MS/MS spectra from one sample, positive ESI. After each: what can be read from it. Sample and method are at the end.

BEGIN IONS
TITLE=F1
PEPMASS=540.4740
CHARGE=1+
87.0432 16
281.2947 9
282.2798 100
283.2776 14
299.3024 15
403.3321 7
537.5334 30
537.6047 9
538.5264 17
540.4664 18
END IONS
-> Composition C34H63NNaO2+; not identified further. Another ion of the same compound would help confirm this. Eluted at 9.4 min.
Peaks: 87.0432 = C4H7O2+; 282.2798 = C18H36NO+

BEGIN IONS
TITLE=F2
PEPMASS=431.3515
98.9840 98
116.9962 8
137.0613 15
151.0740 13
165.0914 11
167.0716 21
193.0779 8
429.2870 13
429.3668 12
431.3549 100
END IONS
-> Unknown. Eluted at 9.1 min.

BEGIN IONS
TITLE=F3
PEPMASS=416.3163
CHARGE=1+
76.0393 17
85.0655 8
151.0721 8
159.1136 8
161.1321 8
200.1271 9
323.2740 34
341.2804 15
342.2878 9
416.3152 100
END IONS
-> Composition C26H42NO3+; not identified further. Eluted at 8.6 min.
Peaks: 76.0393 = C2H6NO2+; 85.0655 = C5H9O+; 161.1321 = C12H17+; 200.1271 = C10H18NO3+; 323.2740 = C24H35+; 416.3152 = precursor

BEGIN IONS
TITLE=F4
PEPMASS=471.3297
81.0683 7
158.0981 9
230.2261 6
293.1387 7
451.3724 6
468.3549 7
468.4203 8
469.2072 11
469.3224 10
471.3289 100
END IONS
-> No confident match or formula. Eluted at 9.6 min.

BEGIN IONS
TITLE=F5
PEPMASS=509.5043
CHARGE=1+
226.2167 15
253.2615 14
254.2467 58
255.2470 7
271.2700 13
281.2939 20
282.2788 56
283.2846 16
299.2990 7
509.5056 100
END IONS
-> Likely formula C32H64N2O2 ([M+H]+, ion C32H65N2O2+). Class: Fatty Acyls. Eluted at 9.7 min.
Peaks: 226.2167 = C14H28NO+; 254.2467 = C16H32NO+; 281.2939 = C18H37N2+; 282.2788 = C18H36NO+; 509.5056 = precursor
Possible structures for C32H64N2O2 [M+H]+ (probability): N-[2-(tetradecanoylamino)ethyl]hexadecanamide, CCCCCCCCCCCCCCCC(=O)NCCNC(=O)CCCCCCCCCCCCC, p=50%; other, p=50%

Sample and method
Sample origin: Homo sapiens
Instrument: maXis impact HD
Study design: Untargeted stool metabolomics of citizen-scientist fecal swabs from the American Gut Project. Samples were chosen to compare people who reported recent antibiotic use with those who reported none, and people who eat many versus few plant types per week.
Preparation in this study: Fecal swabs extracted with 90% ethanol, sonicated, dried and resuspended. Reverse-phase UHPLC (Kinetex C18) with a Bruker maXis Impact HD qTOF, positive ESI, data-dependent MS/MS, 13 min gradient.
Extract: 90% ethanol-water
Material: stool (fecal swab)
Method: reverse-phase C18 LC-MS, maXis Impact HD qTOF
Study: American Gut Phase 1 - Metabolomics
Keywords: human, stool, fecal, metabolome
Accession: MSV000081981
